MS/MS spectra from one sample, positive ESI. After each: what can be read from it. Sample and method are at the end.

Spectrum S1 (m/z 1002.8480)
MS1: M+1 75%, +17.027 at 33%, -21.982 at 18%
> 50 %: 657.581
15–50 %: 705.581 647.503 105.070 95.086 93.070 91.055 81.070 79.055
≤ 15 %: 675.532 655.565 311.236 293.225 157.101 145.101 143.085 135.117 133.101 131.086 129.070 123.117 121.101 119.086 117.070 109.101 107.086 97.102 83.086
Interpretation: triacylglycerol; TG 62:9; C65H108O6; [M+NH4]+. Observed at 971 s. CE 40.
Fragment ions: 79.055 = C6H7+ | 81.070 = C6H9+ | 83.086 = C6H11+ | 91.055 = C7H7+ | 93.070 = C7H9+ | 95.086 = C7H11+ | 97.102 = C7H13+ | 105.070 = C8H9+ | 107.086 = C8H11+ | 109.101 = C8H13+ | 117.070 = C9H9+ | 119.086 = C9H11+ | 121.101 = C9H13+ | 123.117 = C9H15+ | 129.070 = C10H9+ | 131.086 = C10H11+ | 133.101 = C10H13+ | 135.117 = C10H15+ | 143.085 = C11H11+ | 145.101 = C11H13+ | 157.101 = C12H13+ | 293.225 = C22H29+ | 311.236 = C22H31O+ | 647.503 = C43H67O4+ | 655.565 = C43H75O4+ | 657.581 = C43H77O4+ | 675.532 = C45H71O4+ | 705.581 = C47H77O4+

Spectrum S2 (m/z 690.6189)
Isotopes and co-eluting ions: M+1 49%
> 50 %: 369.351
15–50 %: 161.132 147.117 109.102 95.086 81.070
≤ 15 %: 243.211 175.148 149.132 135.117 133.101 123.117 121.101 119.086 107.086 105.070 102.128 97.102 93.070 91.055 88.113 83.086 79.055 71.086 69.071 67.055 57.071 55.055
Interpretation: Level 3: CE 20:4 | C47H76O2 | [M+NH4]+. Observed at 964 s. CE 40.
Fragment ions: 55.055 = C4H7+ | 57.071 = C4H9+ | 67.055 = C5H7+ | 69.071 = C5H9+ | 71.086 = C5H11+ | 79.055 = C6H7+ | 81.070 = C6H9+ | 83.086 = C6H11+ | 91.055 = C7H7+ | 93.070 = C7H9+ | 95.086 = C7H11+ | 97.102 = C7H13+ | 102.128 = C6H16N+ | 105.070 = C8H9+ | 107.086 = C8H11+ | 109.102 = C8H13+ | 119.086 = C9H11+ | 121.101 = C9H13+ | 123.117 = C9H15+ | 133.101 = C10H13+ | 135.117 = C10H15+ | 147.117 = C11H15+ | 149.132 = C11H17+ | 161.132 = C12H17+ | 175.148 = C13H19+ | 243.211 = C18H27+ | 369.351 = C27H45+

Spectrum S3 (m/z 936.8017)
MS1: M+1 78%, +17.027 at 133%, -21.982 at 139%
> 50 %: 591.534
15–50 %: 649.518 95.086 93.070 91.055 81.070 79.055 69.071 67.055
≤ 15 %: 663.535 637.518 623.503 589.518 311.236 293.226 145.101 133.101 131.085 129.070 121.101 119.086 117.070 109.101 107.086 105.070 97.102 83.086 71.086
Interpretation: Ion C60H106NO6+, likely [M+NH4]+ of C60H102O6; structure open. Observed at 961 s. CE 40.
Fragment ions: 67.055 = C5H7+ | 69.071 = C5H9+ | 71.086 = C5H11+ | 79.055 = C6H7+ | 81.070 = C6H9+ | 83.086 = C6H11+ | 91.055 = C7H7+ | 93.070 = C7H9+ | 95.086 = C7H11+ | 97.102 = C7H13+ | 105.070 = C8H9+ | 107.086 = C8H11+ | 109.101 = C8H13+ | 117.070 = C9H9+ | 119.086 = C9H11+ | 121.101 = C9H13+ | 129.070 = C10H9+ | 131.085 = C10H11+ | 133.101 = C10H13+ | 145.101 = C11H13+ | 293.226 = C22H29+ | 311.236 = C22H31O+ | 589.518 = C38H69O4+ | 591.534 = C38H71O4+ | 623.503 = C41H67O4+ | 637.518 = C42H69O4+ | 649.518 = C43H69O4+ | 663.535 = C44H71O4+

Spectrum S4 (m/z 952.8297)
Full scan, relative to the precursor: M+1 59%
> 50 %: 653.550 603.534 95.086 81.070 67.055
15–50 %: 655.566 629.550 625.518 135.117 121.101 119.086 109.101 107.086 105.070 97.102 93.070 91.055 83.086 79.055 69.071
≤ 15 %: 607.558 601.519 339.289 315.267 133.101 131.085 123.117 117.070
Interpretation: triacylglycerol; TG 58:6; C61H106O6; [M+NH4]+. Observed at 974 s. CE 40.
Fragment ions: 67.055 = C5H7+ | 69.071 = C5H9+ | 79.055 = C6H7+ | 81.070 = C6H9+ | 83.086 = C6H11+ | 91.055 = C7H7+ | 93.070 = C7H9+ | 95.086 = C7H11+ | 97.102 = C7H13+ | 105.070 = C8H9+ | 107.086 = C8H11+ | 109.101 = C8H13+ | 117.070 = C9H9+ | 119.086 = C9H11+ | 121.101 = C9H13+ | 123.117 = C9H15+ | 131.085 = C10H11+ | 133.101 = C10H13+ | 135.117 = C10H15+ | 315.267 = C22H35O+ | 339.289 = C21H39O3+ | 601.519 = C39H69O4+ | 603.534 = C39H71O4+ | 625.518 = C41H69O4+ | 629.550 = C41H73O4+ | 653.550 = C43H73O4+ | 655.566 = C43H75O4+

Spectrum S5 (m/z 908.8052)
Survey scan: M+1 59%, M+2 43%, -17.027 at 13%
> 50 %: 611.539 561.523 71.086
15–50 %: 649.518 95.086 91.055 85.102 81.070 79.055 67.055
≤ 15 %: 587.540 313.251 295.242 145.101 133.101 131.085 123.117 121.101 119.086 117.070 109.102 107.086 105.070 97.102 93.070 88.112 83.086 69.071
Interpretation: Ion C59H106NO5+, likely [M+NH4]+ of C59H102O5; structure open. Observed at 970 s. CE 40.
Fragment ions: 67.055 = C5H7+ | 69.071 = C5H9+ | 71.086 = C5H11+ | 79.055 = C6H7+ | 81.070 = C6H9+ | 83.086 = C6H11+ | 85.102 = C6H13+ | 91.055 = C7H7+ | 93.070 = C7H9+ | 95.086 = C7H11+ | 97.102 = C7H13+ | 105.070 = C8H9+ | 107.086 = C8H11+ | 109.102 = C8H13+ | 117.070 = C9H9+ | 119.086 = C9H11+ | 121.101 = C9H13+ | 123.117 = C9H15+ | 131.085 = C10H11+ | 133.101 = C10H13+ | 145.101 = C11H13+ | 295.242 = C22H31+ | 561.523 = C37H69O3+ | 587.540 = C39H71O3+ | 611.539 = C41H71O3+

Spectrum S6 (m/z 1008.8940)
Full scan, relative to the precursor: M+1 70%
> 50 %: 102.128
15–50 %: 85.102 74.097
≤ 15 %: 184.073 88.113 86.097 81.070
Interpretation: Composition C65H118NO6+; not identified further. Likely class: Glycerolipids. Observed at 972 s. CE 40.
Fragment ions: 85.102 = C6H13+

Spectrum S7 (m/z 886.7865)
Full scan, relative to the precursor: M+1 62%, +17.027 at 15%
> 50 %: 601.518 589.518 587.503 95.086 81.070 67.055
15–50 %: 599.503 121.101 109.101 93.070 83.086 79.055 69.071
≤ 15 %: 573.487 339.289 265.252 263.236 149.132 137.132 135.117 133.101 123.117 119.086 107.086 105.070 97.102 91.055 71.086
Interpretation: [M+NH4]+ of TG 53:4, C56H100O6 (rule-based lipid annotation). Observed at 957 s. CE 40.
Fragment ions: 67.055 = C5H7+ | 69.071 = C5H9+ | 71.086 = C5H11+ | 79.055 = C6H7+ | 81.070 = C6H9+ | 83.086 = C6H11+ | 91.055 = C7H7+ | 93.070 = C7H9+ | 95.086 = C7H11+ | 97.102 = C7H13+ | 105.070 = C8H9+ | 107.086 = C8H11+ | 109.101 = C8H13+ | 119.086 = C9H11+ | 121.101 = C9H13+ | 123.117 = C9H15+ | 135.117 = C10H15+ | 149.132 = C11H17+ | 263.236 = C18H31O+ | 587.503 = C38H67O4+ | 589.518 = C38H69O4+ | 599.503 = C39H67O4+ | 601.518 = C39H69O4+

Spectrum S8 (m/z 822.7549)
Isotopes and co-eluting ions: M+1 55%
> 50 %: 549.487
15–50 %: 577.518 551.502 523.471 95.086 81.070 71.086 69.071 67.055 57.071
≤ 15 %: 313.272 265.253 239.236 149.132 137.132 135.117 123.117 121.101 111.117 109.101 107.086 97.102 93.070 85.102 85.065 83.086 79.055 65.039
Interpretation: triacylglycerol; TG 48:1; C51H96O6; [M+NH4]+. Observed at 966 s. CE 40.
Fragment ions: 57.071 = C4H9+ | 67.055 = C5H7+ | 69.071 = C5H9+ | 71.086 = C5H11+ | 79.055 = C6H7+ | 81.070 = C6H9+ | 83.086 = C6H11+ | 85.102 = C6H13+ | 93.070 = C7H9+ | 95.086 = C7H11+ | 97.102 = C7H13+ | 109.101 = C8H13+ | 121.101 = C9H13+ | 123.117 = C9H15+ | 523.471 = C33H63O4+ | 549.487 = C35H65O4+ | 551.502 = C35H67O4+ | 577.518 = C37H69O4+

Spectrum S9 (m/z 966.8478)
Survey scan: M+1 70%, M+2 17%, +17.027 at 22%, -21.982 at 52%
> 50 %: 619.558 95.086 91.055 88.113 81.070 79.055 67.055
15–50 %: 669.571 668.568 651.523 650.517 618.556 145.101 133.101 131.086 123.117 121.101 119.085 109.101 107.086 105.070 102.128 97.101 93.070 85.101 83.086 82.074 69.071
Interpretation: Composition C62H112NO6+; not identified further. Observed at 972 s. CE 40.
Fragment ions: 67.055 = C5H7+ | 69.071 = C5H9+ | 79.055 = C6H7+ | 81.070 = C6H9+ | 83.086 = C6H11+ | 85.101 = C6H13+ | 91.055 = C7H7+ | 93.070 = C7H9+ | 95.086 = C7H11+ | 97.101 = C7H13+ | 105.070 = C8H9+ | 107.086 = C8H11+ | 109.101 = C8H13+ | 119.085 = C9H11+ | 121.101 = C9H13+ | 123.117 = C9H15+ | 131.086 = C10H11+ | 133.101 = C10H13+ | 145.101 = C11H13+ | 618.556 = C40H74O4+• | 619.558 = C39H73NO4+• | 651.523 = C42H69NO4+• | 669.571 = C43H75NO4+•

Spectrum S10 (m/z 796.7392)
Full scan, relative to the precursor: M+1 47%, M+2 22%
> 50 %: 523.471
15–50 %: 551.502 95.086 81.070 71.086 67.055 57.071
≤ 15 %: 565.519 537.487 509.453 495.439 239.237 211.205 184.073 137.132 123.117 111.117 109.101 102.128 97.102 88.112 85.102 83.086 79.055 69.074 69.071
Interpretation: triacylglycerol; TG 46:0; C49H94O6; [M+NH4]+. Observed at 963 s. CE 40.
Fragment ions: 57.071 = C4H9+ | 67.055 = C5H7+ | 69.071 = C5H9+ | 71.086 = C5H11+ | 81.070 = C6H9+ | 83.086 = C6H11+ | 85.102 = C6H13+ | 95.086 = C7H11+ | 97.102 = C7H13+ | 109.101 = C8H13+ | 523.471 = C33H63O4+ | 537.487 = C34H65O4+ | 551.502 = C35H67O4+

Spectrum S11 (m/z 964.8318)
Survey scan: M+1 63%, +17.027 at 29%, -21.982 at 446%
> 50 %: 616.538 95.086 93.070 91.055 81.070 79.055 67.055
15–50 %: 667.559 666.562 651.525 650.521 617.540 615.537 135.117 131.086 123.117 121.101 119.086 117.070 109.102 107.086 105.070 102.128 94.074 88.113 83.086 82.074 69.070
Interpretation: Composition C62H110NO6+; not identified further. Observed at 954 s. CE 40.
Fragment ions: 67.055 = C5H7+ | 69.070 = C5H9+ | 79.055 = C6H7+ | 81.070 = C6H9+ | 83.086 = C6H11+ | 91.055 = C7H7+ | 93.070 = C7H9+ | 95.086 = C7H11+ | 105.070 = C8H9+ | 107.086 = C8H11+ | 109.102 = C8H13+ | 117.070 = C9H9+ | 119.086 = C9H11+ | 121.101 = C9H13+ | 123.117 = C9H15+ | 131.086 = C10H11+ | 135.117 = C10H15+ | 615.537 = C40H71O4+ | 617.540 = C39H71NO4+• | 651.525 = C42H69NO4+• | 666.562 = C44H74O4+• | 667.559 = C43H73NO4+•

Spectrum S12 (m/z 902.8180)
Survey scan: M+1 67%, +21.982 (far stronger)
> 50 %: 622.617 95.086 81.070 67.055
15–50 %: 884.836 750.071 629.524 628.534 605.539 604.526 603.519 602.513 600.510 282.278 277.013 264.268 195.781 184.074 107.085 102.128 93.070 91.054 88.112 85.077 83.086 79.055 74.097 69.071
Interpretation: Composition C57H108NO6+; not identified further. Observed at 958 s. CE 40.
Fragment ions: 67.055 = C5H7+ | 69.071 = C5H9+ | 79.055 = C6H7+ | 81.070 = C6H9+ | 83.086 = C6H11+ | 91.054 = C7H7+ | 93.070 = C7H9+ | 95.086 = C7H11+ | 107.085 = C8H11+ | 264.268 = C18H34N+ | 600.510 = C39H68O4+• | 602.513 = C38H68NO4+ | 605.539 = C38H71NO4+• | 622.617 = C40H80NO3+

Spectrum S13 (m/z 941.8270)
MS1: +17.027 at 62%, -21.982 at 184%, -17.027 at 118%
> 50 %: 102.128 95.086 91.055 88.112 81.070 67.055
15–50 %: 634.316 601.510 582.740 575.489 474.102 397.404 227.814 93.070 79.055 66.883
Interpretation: Composition C59H109N2O6+; not identified further. Another ion of the same compound would help confirm this. Observed at 968 s. CE 40.
Fragment ions: 67.055 = C5H7+ | 79.055 = C6H7+ | 81.070 = C6H9+ | 88.112 = C5H14N+ | 91.055 = C7H7+ | 93.070 = C7H9+ | 95.086 = C7H11+ | 102.128 = C6H16N+ | 397.404 = C26H53O2+ | 575.489 = C36H65NO4+• | 601.510 = C38H67NO4+•

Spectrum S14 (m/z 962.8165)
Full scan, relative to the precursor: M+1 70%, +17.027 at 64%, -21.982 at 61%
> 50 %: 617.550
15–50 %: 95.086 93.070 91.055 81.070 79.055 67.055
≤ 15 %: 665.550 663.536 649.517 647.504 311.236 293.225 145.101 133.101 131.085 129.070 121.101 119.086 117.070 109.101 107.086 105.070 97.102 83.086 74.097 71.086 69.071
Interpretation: Level 3: TG 59:8 | C62H104O6 | [M+NH4]+. Observed at 964 s. CE 40.
Fragment ions: 67.055 = C5H7+ | 69.071 = C5H9+ | 71.086 = C5H11+ | 74.097 = C4H12N+ | 79.055 = C6H7+ | 81.070 = C6H9+ | 83.086 = C6H11+ | 91.055 = C7H7+ | 93.070 = C7H9+ | 95.086 = C7H11+ | 97.102 = C7H13+ | 105.070 = C8H9+ | 107.086 = C8H11+ | 109.101 = C8H13+ | 117.070 = C9H9+ | 119.086 = C9H11+ | 121.101 = C9H13+ | 129.070 = C10H9+ | 131.085 = C10H11+ | 133.101 = C10H13+ | 145.101 = C11H13+ | 293.225 = C22H29+ | 617.550 = C40H73O4+ | 647.504 = C43H67O4+ | 649.517 = C43H69O4+ | 663.536 = C44H71O4+ | 665.550 = C44H73O4+

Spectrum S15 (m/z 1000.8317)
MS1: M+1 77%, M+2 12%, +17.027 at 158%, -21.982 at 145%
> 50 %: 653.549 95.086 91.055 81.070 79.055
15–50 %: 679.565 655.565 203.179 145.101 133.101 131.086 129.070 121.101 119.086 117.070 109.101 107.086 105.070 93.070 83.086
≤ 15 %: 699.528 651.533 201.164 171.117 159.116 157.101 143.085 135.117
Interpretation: Tentative composition C65H110NO6+. Observed at 955 s. CE 40.
Fragment ions: 79.055 = C6H7+ | 81.070 = C6H9+ | 83.086 = C6H11+ | 91.055 = C7H7+ | 93.070 = C7H9+ | 95.086 = C7H11+ | 105.070 = C8H9+ | 107.086 = C8H11+ | 109.101 = C8H13+ | 117.070 = C9H9+ | 119.086 = C9H11+ | 121.101 = C9H13+ | 129.070 = C10H9+ | 131.086 = C10H11+ | 133.101 = C10H13+ | 135.117 = C10H15+ | 143.085 = C11H11+ | 145.101 = C11H13+ | 157.101 = C12H13+ | 159.116 = C12H15+ | 171.117 = C13H15+ | 201.164 = C15H21+ | 651.533 = C43H71O4+ | 653.549 = C43H73O4+ | 655.565 = C43H75O4+ | 679.565 = C45H75O4+ | 699.528 = C46H69NO4+•

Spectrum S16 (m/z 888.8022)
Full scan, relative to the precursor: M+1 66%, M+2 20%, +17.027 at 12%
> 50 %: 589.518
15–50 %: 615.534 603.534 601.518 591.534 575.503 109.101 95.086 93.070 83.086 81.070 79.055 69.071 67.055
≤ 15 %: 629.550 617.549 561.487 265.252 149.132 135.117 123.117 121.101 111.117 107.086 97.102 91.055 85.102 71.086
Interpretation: triacylglycerol; TG 53:3; C56H102O6; [M+NH4]+. Observed at 973 s. CE 40.
Fragment ions: 67.055 = C5H7+ | 69.071 = C5H9+ | 71.086 = C5H11+ | 79.055 = C6H7+ | 81.070 = C6H9+ | 83.086 = C6H11+ | 91.055 = C7H7+ | 93.070 = C7H9+ | 95.086 = C7H11+ | 97.102 = C7H13+ | 107.086 = C8H11+ | 109.101 = C8H13+ | 121.101 = C9H13+ | 123.117 = C9H15+ | 135.117 = C10H15+ | 575.503 = C37H67O4+ | 589.518 = C38H69O4+ | 591.534 = C38H71O4+ | 601.518 = C39H69O4+ | 603.534 = C39H71O4+ | 615.534 = C40H71O4+ | 629.550 = C41H73O4+

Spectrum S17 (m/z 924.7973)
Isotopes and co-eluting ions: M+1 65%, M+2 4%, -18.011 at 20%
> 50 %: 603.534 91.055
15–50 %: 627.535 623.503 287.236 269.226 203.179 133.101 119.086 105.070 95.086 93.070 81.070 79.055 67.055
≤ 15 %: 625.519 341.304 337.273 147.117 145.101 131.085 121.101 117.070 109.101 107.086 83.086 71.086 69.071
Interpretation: [M+NH4]+ of TG 56:6, C59H102O6 (rule-based lipid annotation). Observed at 963 s. CE 40.
Fragment ions: 67.055 = C5H7+ | 69.071 = C5H9+ | 71.086 = C5H11+ | 79.055 = C6H7+ | 81.070 = C6H9+ | 83.086 = C6H11+ | 91.055 = C7H7+ | 93.070 = C7H9+ | 95.086 = C7H11+ | 105.070 = C8H9+ | 107.086 = C8H11+ | 109.101 = C8H13+ | 117.070 = C9H9+ | 119.086 = C9H11+ | 121.101 = C9H13+ | 131.085 = C10H11+ | 133.101 = C10H13+ | 145.101 = C11H13+ | 147.117 = C11H15+ | 203.179 = C15H23+ | 269.226 = C20H29+ | 287.236 = C20H31O+ | 337.273 = C21H37O3+ | 341.304 = C21H41O3+ | 603.534 = C39H71O4+ | 623.503 = C41H67O4+ | 625.519 = C41H69O4+ | 627.535 = C41H71O4+

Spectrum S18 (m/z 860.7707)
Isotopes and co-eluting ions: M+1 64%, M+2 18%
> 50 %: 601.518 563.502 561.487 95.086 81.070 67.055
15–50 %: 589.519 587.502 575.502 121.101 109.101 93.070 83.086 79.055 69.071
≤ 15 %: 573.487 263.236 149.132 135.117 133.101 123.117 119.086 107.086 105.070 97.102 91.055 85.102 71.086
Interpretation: [M+NH4]+ of TG 51:3, C54H98O6 (rule-based lipid annotation). Observed at 956 s. CE 40.
Fragment ions: 67.055 = C5H7+ | 69.071 = C5H9+ | 71.086 = C5H11+ | 79.055 = C6H7+ | 81.070 = C6H9+ | 83.086 = C6H11+ | 85.102 = C6H13+ | 91.055 = C7H7+ | 93.070 = C7H9+ | 95.086 = C7H11+ | 97.102 = C7H13+ | 105.070 = C8H9+ | 107.086 = C8H11+ | 109.101 = C8H13+ | 119.086 = C9H11+ | 121.101 = C9H13+ | 123.117 = C9H15+ | 133.101 = C10H13+ | 135.117 = C10H15+ | 149.132 = C11H17+ | 263.236 = C18H31O+ | 561.487 = C36H65O4+ | 563.502 = C36H67O4+ | 573.487 = C37H65O4+ | 575.502 = C37H67O4+ | 587.502 = C38H67O4+ | 589.519 = C38H69O4+ | 601.518 = C39H69O4+

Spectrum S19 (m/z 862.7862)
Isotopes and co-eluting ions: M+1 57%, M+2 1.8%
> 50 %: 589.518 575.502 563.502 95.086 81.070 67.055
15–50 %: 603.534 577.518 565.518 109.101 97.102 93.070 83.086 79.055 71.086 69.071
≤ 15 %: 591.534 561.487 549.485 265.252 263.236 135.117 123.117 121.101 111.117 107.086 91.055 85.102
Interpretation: Lipid: TG 51:2 (C54H100O6, [M+NH4]+). Observed at 972 s. CE 40.
Fragment ions: 67.055 = C5H7+ | 69.071 = C5H9+ | 71.086 = C5H11+ | 79.055 = C6H7+ | 81.070 = C6H9+ | 83.086 = C6H11+ | 85.102 = C6H13+ | 91.055 = C7H7+ | 93.070 = C7H9+ | 95.086 = C7H11+ | 97.102 = C7H13+ | 107.086 = C8H11+ | 109.101 = C8H13+ | 111.117 = C8H15+ | 121.101 = C9H13+ | 123.117 = C9H15+ | 135.117 = C10H15+ | 561.487 = C36H65O4+ | 563.502 = C36H67O4+ | 565.518 = C36H69O4+ | 575.502 = C37H67O4+ | 577.518 = C37H69O4+ | 589.518 = C38H69O4+ | 591.534 = C38H71O4+ | 603.534 = C39H71O4+

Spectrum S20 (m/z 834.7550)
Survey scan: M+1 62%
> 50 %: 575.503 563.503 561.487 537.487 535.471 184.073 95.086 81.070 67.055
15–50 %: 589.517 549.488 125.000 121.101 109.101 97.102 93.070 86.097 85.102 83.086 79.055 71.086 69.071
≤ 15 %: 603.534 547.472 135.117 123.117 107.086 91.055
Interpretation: The ion is best explained as C52H100NO6+. Observed at 956 s. CE 40.
Fragment ions: 67.055 = C5H7+ | 69.071 = C5H9+ | 71.086 = C5H11+ | 79.055 = C6H7+ | 81.070 = C6H9+ | 83.086 = C6H11+ | 85.102 = C6H13+ | 86.097 = C5H12N+ | 91.055 = C7H7+ | 93.070 = C7H9+ | 95.086 = C7H11+ | 97.102 = C7H13+ | 107.086 = C8H11+ | 109.101 = C8H13+ | 121.101 = C9H13+ | 123.117 = C9H15+ | 135.117 = C10H15+ | 535.471 = C34H63O4+ | 537.487 = C34H65O4+ | 547.472 = C35H63O4+ | 549.488 = C35H65O4+ | 561.487 = C36H65O4+ | 563.503 = C36H67O4+ | 575.503 = C37H67O4+ | 589.517 = C38H69O4+ | 603.534 = C39H71O4+

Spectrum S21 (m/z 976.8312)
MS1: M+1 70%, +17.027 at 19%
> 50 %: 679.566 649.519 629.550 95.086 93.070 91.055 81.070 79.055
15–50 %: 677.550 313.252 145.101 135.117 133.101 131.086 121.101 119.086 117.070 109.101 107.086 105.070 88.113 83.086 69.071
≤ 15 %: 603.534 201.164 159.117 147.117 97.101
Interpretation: Composition C63H110NO6+; not identified further. Likely class: Glycerolipids. Observed at 964 s. CE 40.
Fragment ions: 69.071 = C5H9+ | 79.055 = C6H7+ | 81.070 = C6H9+ | 83.086 = C6H11+ | 91.055 = C7H7+ | 93.070 = C7H9+ | 95.086 = C7H11+ | 97.101 = C7H13+ | 105.070 = C8H9+ | 107.086 = C8H11+ | 109.101 = C8H13+ | 117.070 = C9H9+ | 119.086 = C9H11+ | 121.101 = C9H13+ | 131.086 = C10H11+ | 133.101 = C10H13+ | 135.117 = C10H15+ | 145.101 = C11H13+ | 147.117 = C11H15+ | 159.117 = C12H15+ | 201.164 = C15H21+ | 313.252 = C22H33O+ | 603.534 = C39H71O4+ | 629.550 = C41H73O4+ | 649.519 = C43H69O4+ | 677.550 = C45H73O4+ | 679.566 = C45H75O4+

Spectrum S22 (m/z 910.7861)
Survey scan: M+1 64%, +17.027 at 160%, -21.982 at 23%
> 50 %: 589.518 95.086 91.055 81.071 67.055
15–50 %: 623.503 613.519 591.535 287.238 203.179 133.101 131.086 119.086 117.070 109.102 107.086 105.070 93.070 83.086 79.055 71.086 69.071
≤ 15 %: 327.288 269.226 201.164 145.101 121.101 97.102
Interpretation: triacylglycerol; TG 55:6; C58H100O6; [M+NH4]+. Observed at 956 s. CE 40.
Fragment ions: 67.055 = C5H7+ | 69.071 = C5H9+ | 71.086 = C5H11+ | 79.055 = C6H7+ | 81.071 = C6H9+ | 83.086 = C6H11+ | 91.055 = C7H7+ | 93.070 = C7H9+ | 95.086 = C7H11+ | 97.102 = C7H13+ | 105.070 = C8H9+ | 107.086 = C8H11+ | 109.102 = C8H13+ | 117.070 = C9H9+ | 119.086 = C9H11+ | 121.101 = C9H13+ | 131.086 = C10H11+ | 133.101 = C10H13+ | 145.101 = C11H13+ | 201.164 = C15H21+ | 203.179 = C15H23+ | 269.226 = C20H29+ | 287.238 = C20H31O+ | 327.288 = C20H39O3+ | 589.518 = C38H69O4+ | 591.535 = C38H71O4+ | 613.519 = C40H69O4+ | 623.503 = C41H67O4+

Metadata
Sample origin: Mus musculus
Mass spectrometer: Thermo Q Exactive Plus Orbitrap
Sample metadata: time: 2 weeks post-surgery; genotype: Fgf21 floxed control (wild type); material: heart; method: positive ion mode, reversed phase C18; treatment: transverse aortic constriction; surgery: TAC
Data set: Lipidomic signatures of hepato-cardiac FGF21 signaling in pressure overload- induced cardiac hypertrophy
